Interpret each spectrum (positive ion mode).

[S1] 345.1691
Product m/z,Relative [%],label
81.070,6,C6H9+
93.070,8,C7H9+
95.086,8,C7H11+
105.070,6,C8H9+
107.086,9,C8H11+
109.101,6,C8H13+
119.085,8,C9H11+
123.081,6,C8H11O+
131.086,7,C10H11+
133.101,6,
135.081,6,C9H11O+
145.102,8,
157.101,8,C12H13+
159.117,7,C12H15+
171.117,7,C13H15+
183.117,6,C14H15+
197.133,8,C15H17+
211.149,6,C16H19+
225.128,6,C16H17O+
239.144,6,C17H19O+
281.153,8,C19H21O2+ loss of CH2O2 + H2O
285.148,6,C18H21O3+ loss of C2H4O2
299.164,13,C19H23O3+ loss of CH2O2
309.149,6,C20H21O3+ loss of 2 H2O
327.122,8,
327.159,17,C20H23O4+ loss of H2O
327.196,8,
345.168,100,C20H25O5+ precursor
-> The ion is C20H25O5+. Confidence 1.00. It comes off at 7.1 min.

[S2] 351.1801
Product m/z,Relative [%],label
81.070,20,C6H9+
93.070,18,C7H9+
95.049,18,C6H7O+
95.085,20,C7H11+
105.070,18,C8H9+
107.086,26,C8H11+
109.065,20,C7H9O+
119.086,25,C9H11+
121.101,23,
133.101,22,
135.080,18,C9H11O+
145.101,25,
157.101,19,C12H13+
159.117,24,C12H15+
171.117,20,C13H15+
173.133,19,C13H17+
187.112,18,C13H15O+
227.144,18,C16H19O+
245.154,18,C16H21O2+
259.169,17,C17H23O2+ loss of C2H4O4
269.154,24,C18H21O2+ loss of CH6O4
287.164,37,C18H23O3+ loss of CH2O2 + H2O
305.175,27,C18H25O4+ loss of CH2O2
315.159,34,C19H23O4+ loss of 2 H2O
315.196,20,
333.170,51,C19H25O5+ loss of H2O
333.206,17,
351.179,100,C19H27O6+ precursor
-> Ion C19H27O6+, likely [M+H]+ of C19H26O6; structure open. Confidence 0.89. It comes off at 6.9 min.

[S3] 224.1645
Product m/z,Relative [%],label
93.070,3,C7H9+
95.086,2,C7H11+
100.076,3,C5H10NO+
105.070,1,
107.086,4,C8H11+
109.065,3,C7H9O+
109.101,14,C8H13+
119.086,2,C9H11+
121.101,2,
123.080,2,C8H11O+
123.117,2,C9H15+
124.112,3,C8H14N+
138.091,1,
147.117,5,C11H15+ loss of C2H7NO2
151.075,12,C9H11O2+ loss of C4H11N
161.132,3,C12H17+ loss of CH5NO2
164.105,2,
165.127,9,C11H17O+ loss of C2H5NO
166.122,2,C10H16NO+ loss of C3H6O
179.143,4,C12H19O+ loss of CH3NO
180.175,3,C12H22N+ loss of CO2
182.154,4,C11H20NO+ loss of C2H2O
189.128,8,C13H17O+ loss of H2O + NH3
192.102,2,
206.126,2,
206.154,2,C13H20NO+ loss of H2O
207.138,37,C13H19O2+ loss of NH3
224.165,100,C13H22NO2+ precursor
-> The ion is C13H22NO2+. Confidence 0.99. It comes off at 7.2 min.

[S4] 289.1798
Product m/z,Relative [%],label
93.070,18,C7H9+
105.070,25,C8H9+
107.086,23,C8H11+
109.065,24,C7H9O+
119.086,24,C9H11+
133.101,19,
145.101,31,
157.101,21,C12H13+
159.117,24,C12H15+
169.101,18,C13H13+
171.117,23,C13H15+
173.096,22,C12H13O+
183.117,22,C14H15+
185.132,21,C14H17+
187.112,28,C13H15O+
197.133,18,C15H17+ loss of C3H8O3
201.128,24,C14H17O+ loss of C4H8O2
205.122,21,C13H17O2+ loss of C5H8O
213.127,19,C15H17O+ loss of C3H8O2
225.164,19,C17H21+ loss of CH2O2 + H2O
229.122,22,C15H17O2+ loss of C3H8O
229.158,24,C16H21O+ loss of C2H4O2
243.138,29,C16H19O2+ loss of C2H6O
243.175,25,C17H23O+ loss of CH2O2
271.106,22,
271.134,25,
271.169,61,C18H23O2+ loss of H2O
289.180,100,C18H25O3+ precursor
-> The ion is C18H25O3+. Confidence 1.00. It comes off at 7.0 min.

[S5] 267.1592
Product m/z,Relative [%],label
93.070,34,C7H9+
95.086,29,C7H11+
105.070,28,C8H9+
107.086,45,C8H11+
109.065,27,C7H9O+
109.101,31,C8H13+
119.085,45,C9H11+
121.101,37,
123.080,29,C8H11O+
133.101,40,
145.101,33,
147.081,29,C10H11O+
147.117,37,C11H15+
151.075,26,C9H11O2+
161.096,30,C11H13O+
161.133,44,C12H17+
165.091,28,C10H13O2+
175.112,31,C12H15O+ loss of C3H8O3
185.133,27,C14H17+ loss of CH6O4
189.127,54,C13H17O+ loss of C2H6O3
191.143,29,C13H19O+ loss of C2H4O3
193.086,42,C11H13O3+ loss of C4H10O
203.143,45,C14H19O+ loss of CH2O2 + H2O
207.138,34,C13H19O2+ loss of C2H4O2
221.153,63,C14H21O2+ loss of CH2O2
231.138,47,C15H19O2+ loss of 2 H2O
249.148,100,C15H21O3+ loss of H2O
267.158,97,C15H23O4+ precursor
-> The ion is C15H23O4+. Confidence 1.00. It comes off at 7.1 min.

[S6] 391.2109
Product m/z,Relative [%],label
81.070,5,C6H9+
93.070,7,C7H9+
95.049,5,C6H7O+
95.086,4,C7H11+
105.070,5,C8H9+
107.086,8,C8H11+
109.065,4,C7H9O+
119.086,6,C9H11+
121.065,5,C8H9O+
121.101,5,
133.101,5,
135.081,5,C9H11O+
145.101,6,
149.023,100,C8H5O3+
157.101,6,C12H13+
159.080,4,C11H11O+
161.096,4,C11H13O+
167.034,9,C8H7O4+
173.097,5,C12H13O+
187.112,5,C13H15O+
299.164,5,C19H23O3+ loss of C3H8O3
327.159,7,C20H23O4+ loss of C2H8O2
327.196,5,C21H27O3+ loss of CH2O2 + H2O
345.169,5,C20H25O5+ loss of C2H6O
355.190,7,C22H27O4+ loss of 2 H2O
373.163,8,
373.202,10,C22H29O5+ loss of H2O
391.211,49,C22H31O6+ precursor
-> Tentative composition C22H31O6+. Confidence 0.87. It comes off at 7.1 min.

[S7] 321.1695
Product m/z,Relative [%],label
95.086,16,C7H11+
105.070,18,C8H9+
107.086,25,C8H11+
109.065,14,C7H9O+
119.086,20,C9H11+
121.101,14,
133.101,16,
145.101,17,
147.117,14,C11H15+
157.101,16,C12H13+
159.117,21,C12H15+
161.096,15,C11H13O+
171.117,15,C13H15+
173.097,14,C12H13O+
173.133,15,C13H17+
187.148,13,C14H19+
201.127,15,C14H17O+
215.143,25,C15H19O+
229.158,16,C16H21O+ loss of C2H4O4
243.138,19,C16H19O2+ loss of C2H6O3
257.154,34,C17H21O2+ loss of CH2O2 + H2O
261.149,24,C16H21O3+ loss of C2H4O2
275.164,25,C17H23O3+ loss of CH2O2
285.149,24,C18H21O3+ loss of 2 H2O
285.185,20,
303.159,46,C18H23O4+ loss of H2O
303.196,22,
321.169,100,C18H25O5+ precursor
-> Ion C18H25O5+, likely [M+H]+ of C18H24O5; structure open. Confidence 0.89. It comes off at 7.1 min.

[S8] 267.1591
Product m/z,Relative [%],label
93.070,39,C7H9+
95.086,27,C7H11+
105.070,29,C8H9+
107.086,36,C8H11+
109.065,33,C7H9O+
109.101,46,C8H13+
111.044,57,C6H7O2+
119.086,42,C9H11+
121.101,38,
133.101,33,
145.101,33,
147.117,28,C11H15+
161.096,35,C11H13O+
161.132,36,C12H17+
163.112,25,C11H15O+
165.091,26,C10H13O2+
173.096,34,C12H13O+ loss of C3H10O3
189.127,50,C13H17O+ loss of C2H6O3
191.107,37,C12H15O2+ loss of C3H8O2
203.143,37,C14H19O+ loss of CH2O2 + H2O
207.101,26,C12H15O3+ loss of C3H8O
207.138,39,C13H19O2+ loss of C2H4O2
209.117,44,C12H17O3+ loss of C3H6O
221.117,33,C13H17O3+ loss of C2H6O
221.153,39,C14H21O2+ loss of CH2O2
231.138,43,C15H19O2+ loss of 2 H2O
249.148,100,C15H21O3+ loss of H2O
267.159,67,C15H23O4+ precursor
-> The ion is C15H23O4+. Confidence 1.00. It comes off at 6.7 min.

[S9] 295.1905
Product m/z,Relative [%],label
81.070,100,C6H9+
93.070,16,C7H9+
95.049,17,C6H7O+
95.086,13,C7H11+
105.070,15,C8H9+
107.086,28,C8H11+
119.086,21,C9H11+
121.101,20,
133.101,19,
145.101,17,
147.117,16,C11H15+
157.101,19,C12H13+
159.117,19,C12H15+
161.096,14,C11H13O+
171.117,20,
175.112,15,C12H15O+
177.127,18,C12H17O+
189.127,16,C13H17O+
203.143,15,C14H19O+ loss of C3H8O3
213.163,15,C16H21+ loss of CH6O4
217.123,17,C14H17O2+ loss of C3H10O2
231.139,20,C15H19O2+ loss of C2H8O2
231.174,18,C16H23O+ loss of CH2O2 + H2O
241.159,19,C17H21O+ loss of 3 H2O
249.148,14,C15H21O3+ loss of C2H6O
259.169,43,C17H23O2+ loss of 2 H2O
277.144,21,
277.179,14,C17H25O3+ loss of H2O
-> Ion C17H27O4+, likely [M+H]+ of C17H26O4; structure open. Confidence 0.81. It comes off at 7.2 min.

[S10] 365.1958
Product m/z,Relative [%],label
81.070,18,C6H9+
93.070,20,C7H9+
95.086,21,C7H11+
105.070,20,C8H9+
107.086,24,C8H11+
119.086,26,C9H11+
121.101,20,
123.080,20,C8H11O+
133.101,24,
135.080,21,C9H11O+
145.101,21,
157.101,23,C12H13+
159.117,23,C12H15+
171.117,24,C13H15+
187.112,19,C13H15O+
213.128,19,C15H17O+
255.138,21,C17H19O2+
269.154,19,C18H21O2+ loss of C2H8O4
283.169,26,C19H23O2+ loss of CH6O4
287.164,19,C18H23O3+ loss of C2H6O3
301.144,25,C18H21O4+ loss of C2H8O2
301.180,34,C19H25O3+ loss of CH2O2 + H2O
319.154,21,C18H23O5+ loss of C2H6O
319.191,22,C19H27O4+ loss of CH2O2
329.175,37,C20H25O4+ loss of 2 H2O
347.148,26,
347.186,51,C20H27O5+ loss of H2O
365.195,100,C20H29O6+ precursor
-> Ion C20H29O6+, likely [M+H]+ of C20H28O6; structure open. Confidence 0.92. It comes off at 6.9 min.

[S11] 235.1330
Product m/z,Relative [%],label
93.070,15,C7H9+
95.086,14,C7H11+
105.070,22,C8H9+
107.086,18,C8H11+
119.086,24,C9H11+
121.101,13,
125.060,20,C7H9O2+
131.086,15,C10H11+
133.101,24,
135.080,15,C9H11O+
143.086,13,C11H11+ loss of C3H8O3
145.101,28,
147.081,15,C10H11O+ loss of C4H8O2
147.117,26,C11H15+ loss of C3H4O3
151.075,25,C9H11O2+ loss of C5H8O
157.101,16,C12H13+ loss of C2H6O3
161.096,20,C11H13O+ loss of C3H6O2
161.133,20,C12H17+ loss of C2H2O3
171.117,23,C13H15+ loss of CH2O2 + H2O
175.076,13,C11H11O2+ loss of C3H8O
175.112,42,C12H15O+ loss of C2H4O2
175.148,12,
189.091,27,C12H13O2+ loss of C2H6O
189.128,51,C13H17O+ loss of CH2O2
199.112,17,C14H15O+ loss of 2 H2O
217.087,34,
217.122,50,C14H17O2+ loss of H2O
235.132,100,C14H19O3+ precursor
-> The ion is C14H19O3+. Confidence 1.00. It comes off at 6.9 min.

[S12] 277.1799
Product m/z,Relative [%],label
81.070,30,C6H9+
93.070,26,C7H9+
99.044,34,C5H7O2+
105.070,32,C8H9+
107.086,36,C8H11+
119.086,45,C9H11+
131.086,31,C10H11+
133.101,32,
145.101,37,
157.101,53,C12H13+
159.117,38,C12H15+
161.096,31,C11H13O+
171.117,50,C13H15+
173.132,30,C13H17+
175.112,30,C12H15O+
185.132,37,C14H17+ loss of C3H8O3
199.112,28,C14H15O+ loss of C3H10O2
203.143,27,C14H19O+ loss of C3H6O2
213.127,29,C15H17O+ loss of C2H8O2
213.163,27,C16H21+ loss of CH2O2 + H2O
217.123,36,C14H17O2+ loss of C3H8O
217.158,33,C15H21O+ loss of C2H4O2
231.139,49,C15H19O2+ loss of C2H6O
231.174,42,C16H23O+ loss of CH2O2
241.159,39,C17H21O+ loss of 2 H2O
259.133,59,
259.170,95,C17H23O2+ loss of H2O
277.180,100,C17H25O3+ precursor
-> The ion is C17H25O3+. Confidence 1.00. It comes off at 7.2 min.

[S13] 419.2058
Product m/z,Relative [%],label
81.070,14,C6H9+
93.070,15,C7H9+
95.049,16,C6H7O+
95.086,19,C7H11+
97.065,13,C6H9O+
105.070,16,C8H9+
107.086,22,C8H11+
109.065,17,C7H9O+
109.101,14,C8H13+
119.086,17,C9H11+
121.101,17,
131.086,15,C10H11+
133.101,14,
135.081,17,C9H11O+
145.101,18,
147.081,17,C10H11O+
147.117,13,C11H15+
157.101,16,C12H13+
159.117,12,C12H15+
161.096,16,C11H13O+
171.117,16,C13H15+
173.096,12,C12H13O+
197.133,12,C15H17+
313.180,12,C20H25O3+
355.191,14,C22H27O4+ loss of CH2O2 + H2O
383.182,14,
401.195,26,C23H29O6+ loss of H2O
419.205,100,C23H31O7+ precursor
-> The ion is C23H31O7+. Confidence 0.99. It comes off at 7.1 min.

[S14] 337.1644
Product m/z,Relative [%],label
95.086,16,C7H11+
105.070,17,C8H9+
107.086,24,C8H11+
109.065,17,C7H9O+
119.086,25,C9H11+
123.081,17,C8H11O+
133.101,20,
145.101,22,
157.101,22,C12H13+
159.117,21,C12H15+
161.096,21,C11H13O+
171.117,20,C13H15+
185.133,24,C14H17+
189.127,17,C13H17O+
213.128,21,C15H17O+
217.122,18,C14H17O2+
227.143,21,C16H19O+
231.138,24,C15H19O2+
245.154,24,C16H21O2+ loss of C2H4O4
255.138,22,C17H19O2+ loss of CH6O4
259.133,16,C16H19O3+ loss of C2H6O3
273.149,44,C17H21O3+ loss of CH2O2 + H2O
291.159,29,C17H23O4+ loss of CH2O2
301.144,33,C18H21O4+ loss of 2 H2O
301.180,18,
319.154,54,C18H23O5+ loss of H2O
319.191,19,
337.163,100,C18H25O6+ precursor
-> Ion C18H25O6+, likely [M+H]+ of C18H24O6; structure open. Confidence 0.98. It comes off at 6.7 min.

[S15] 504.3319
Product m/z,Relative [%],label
79.054,1,
81.034,2,
81.070,4,
82.065,2,
91.054,2,
93.070,6,C7H9+
95.049,2,
95.073,1,
95.086,1,
105.070,2,
107.086,1,
108.081,2,
109.065,3,
110.096,100,C7H12N+
119.085,1,
121.065,1,
133.101,1,
135.080,2,
145.101,1,
150.128,2,
161.096,2,
175.112,1,
430.332,8,C27H44NO3+ loss of C2H2O3
458.328,2,
468.311,2,
476.338,3,
486.322,29,C29H44NO5+ loss of H2O
504.332,91,C29H46NO6+ precursor
-> The ion is C29H46NO6+. Confidence 1.00. It comes off at 7.2 min.

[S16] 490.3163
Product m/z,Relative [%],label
79.054,1,
81.034,3,
81.070,3,
82.065,3,
91.054,3,
93.070,6,C7H9+
95.049,2,
95.086,2,
105.070,2,
107.086,2,
108.081,1,
109.065,2,
110.097,96,C7H12N+
119.086,1,
121.065,1,
131.085,1,
133.101,1,
135.080,1,
150.128,3,
151.076,1,
161.096,1,
332.258,1,
416.316,10,C26H42NO3+ loss of C2H2O3
444.312,2,
454.297,3,
462.322,2,
472.306,39,C28H42NO5+ loss of H2O
490.317,100,C28H44NO6+ precursor
-> The ion is C28H44NO6+. Confidence 1.00. It comes off at 7.1 min.

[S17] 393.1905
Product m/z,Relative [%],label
93.070,13,C7H9+
95.049,15,C6H7O+
95.086,18,C7H11+
105.070,14,C8H9+
107.085,20,C8H11+
109.065,18,C7H9O+
119.085,13,C9H11+
121.101,14,
123.080,15,C8H11O+
133.101,15,
145.101,20,
149.096,13,C10H13O+
157.101,16,C12H13+
161.096,13,C11H13O+
173.096,13,C12H13O+
175.112,13,C12H15O+
185.133,13,C14H17+
269.154,14,C18H21O2+
283.170,16,C19H23O2+
311.164,14,C20H23O3+ loss of CH6O4
315.159,14,C19H23O4+ loss of C2H6O3
329.175,28,C20H25O4+ loss of CH2O2 + H2O
333.170,13,C19H25O5+ loss of C2H4O2
347.186,18,C20H27O5+ loss of CH2O2
357.170,21,C21H25O5+ loss of 2 H2O
375.135,14,
375.180,39,C21H27O6+ loss of H2O
393.189,100,C21H29O7+ precursor
-> Ion C21H29O7+, likely [M+H]+ of C21H28O7; structure open. Likely class: Prenol lipids. Confidence 0.87. It comes off at 6.7 min.

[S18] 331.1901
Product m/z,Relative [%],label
81.070,10,C6H9+
95.085,10,C7H11+
105.070,11,C8H9+
107.086,15,C8H11+
119.085,13,C9H11+
121.101,11,
133.101,10,
135.080,14,C9H11O+
145.101,12,
147.080,10,C10H11O+
157.101,16,C12H13+
159.117,11,C12H15+
169.101,11,C13H13+
171.117,11,C13H15+
173.096,10,C12H13O+
183.117,11,C14H15+
185.133,12,C14H17+
197.132,11,C15H17+
229.122,11,C15H17O2+
239.145,11,
267.175,14,C19H23O+ loss of CH2O2 + H2O
271.169,11,C18H23O2+ loss of C2H4O2
285.150,14,C18H21O3+ loss of C2H6O
285.185,28,C19H25O2+ loss of CH2O2
295.169,14,C20H23O2+ loss of 2 H2O
313.144,15,
313.180,61,C20H25O3+ loss of H2O
331.190,100,C20H27O4+ precursor
-> The ion is C20H27O4+. Confidence 1.00. It comes off at 7.2 min.

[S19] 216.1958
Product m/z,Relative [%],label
79.054,5,C6H7+
81.070,32,C6H9+
83.086,52,C6H11+
85.065,6,C5H9O+
85.101,4,C6H13+
86.060,5,C4H8NO+
93.070,17,C7H9+
95.086,27,C7H11+
97.065,19,C6H9O+
97.101,41,C7H13+
100.076,8,C5H10NO+
107.086,35,C8H11+
109.101,11,C8H13+
111.080,19,C7H11O+
111.117,5,C8H15+
114.091,7,C6H12NO+
115.076,4,C6H11O2+
121.101,29,
123.117,9,C9H15+ loss of C3H11NO2
125.096,17,
135.117,11,C10H15+ loss of C2H11NO2
139.112,7,C9H15O+ loss of C3H11NO
139.148,4,C10H19+ loss of C2H7NO2
163.148,100,C12H19+ loss of 2 H2O + NH3
181.159,48,C12H21O+ loss of H2O + NH3
198.185,24,C12H24NO+ loss of H2O
199.169,5,C12H23O2+ loss of NH3
216.196,9,C12H26NO2+ precursor
-> The ion is C12H26NO2+. Confidence 1.00. It comes off at 6.8 min.

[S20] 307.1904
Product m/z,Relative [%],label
95.086,12,C7H11+
107.086,16,C8H11+
109.065,18,C7H9O+
119.086,16,C9H11+
121.101,11,
123.080,20,C8H11O+
133.101,16,
135.081,11,C9H11O+
145.101,17,
149.096,12,C10H13O+
151.075,100,C9H11O2+
159.117,15,C12H15+
161.096,11,C11H13O+
173.096,11,C12H13O+
187.112,16,C13H15O+
189.127,33,C13H17O+
207.138,46,C13H19O2+
231.138,21,C15H19O2+ loss of C3H8O2
233.117,12,C14H17O3+ loss of C4H10O
243.138,14,C16H19O2+ loss of C2H8O2
243.174,12,C17H23O+ loss of CH2O2 + H2O
247.169,11,C16H23O2+ loss of C2H4O2
249.148,17,C15H21O3+ loss of C3H6O
261.149,11,C16H21O3+ loss of C2H6O
271.169,22,C18H23O2+ loss of 2 H2O
289.144,16,
289.180,37,C18H25O3+ loss of H2O
307.190,63,C18H27O4+ precursor
-> The ion is C18H27O4+. Confidence 1.00. It comes off at 7.2 min.

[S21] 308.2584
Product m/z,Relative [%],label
83.049,2,
84.045,3,C4H6NO+
84.081,7,C5H10N+
86.060,8,C4H8NO+
87.044,16,C4H7O2+
95.086,2,
98.060,17,C5H8NO+
102.055,10,C4H8NO2+
104.071,69,C4H10NO2+
107.085,2,
116.071,43,C5H10NO2+
119.085,2,
151.075,3,
152.079,2,
152.107,5,C9H14NO+
166.159,6,C11H20N+
170.118,48,C9H16NO2+
172.133,43,C9H18NO2+
182.154,3,
184.133,20,C10H18NO2+
238.180,33,C14H24NO2+ loss of C5H10
240.196,84,C14H26NO2+ loss of C5H8
245.153,2,
273.148,3,
290.144,3,
290.179,4,
291.159,3,
308.259,100,C19H34NO2+ precursor
-> The ion is C19H34NO2+. Confidence 1.00. It comes off at 7.0 min.

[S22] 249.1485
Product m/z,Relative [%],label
83.049,20,C5H7O+
93.070,12,C7H9+
105.070,15,C8H9+
107.086,15,C8H11+
119.086,23,C9H11+
123.080,14,C8H11O+
133.101,15,
143.086,13,C11H11+
145.101,20,
147.081,15,C10H11O+
147.117,13,C11H15+
157.101,16,C12H13+ loss of C3H8O3
159.117,14,C12H15+ loss of C3H6O3
161.096,17,C11H13O+ loss of C4H8O2
161.133,13,C12H17+ loss of C3H4O3
165.091,18,C10H13O2+ loss of C5H8O
171.117,14,C13H15+ loss of C2H6O3
175.112,13,C12H15O+ loss of C3H6O2
175.148,15,C13H19+ loss of C2H2O3
185.133,14,C14H17+ loss of CH2O2 + H2O
189.090,15,
189.127,25,C13H17O+ loss of C2H4O2
203.106,15,C13H15O2+ loss of C2H6O
203.143,22,C14H19O+ loss of CH2O2
213.127,12,C15H17O+ loss of 2 H2O
231.101,14,
231.138,41,C15H19O2+ loss of H2O
249.148,100,C15H21O3+ precursor
-> The ion is C15H21O3+. Likely class: Prenol lipids. Confidence 1.00. It comes off at 6.8 min.

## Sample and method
Source given for the study: environmental samples
Acquired on: Q Exactive
This injection: method: C18 reverse phase, Q Exactive, positive ESI; material: dissolved organic matter from seawater (PPL extract); extract: solid phase extraction (PPL), methanol
Data set: Lab ETNP 2017 and 2018
Tags: DOM, marine metabolomes
MassIVE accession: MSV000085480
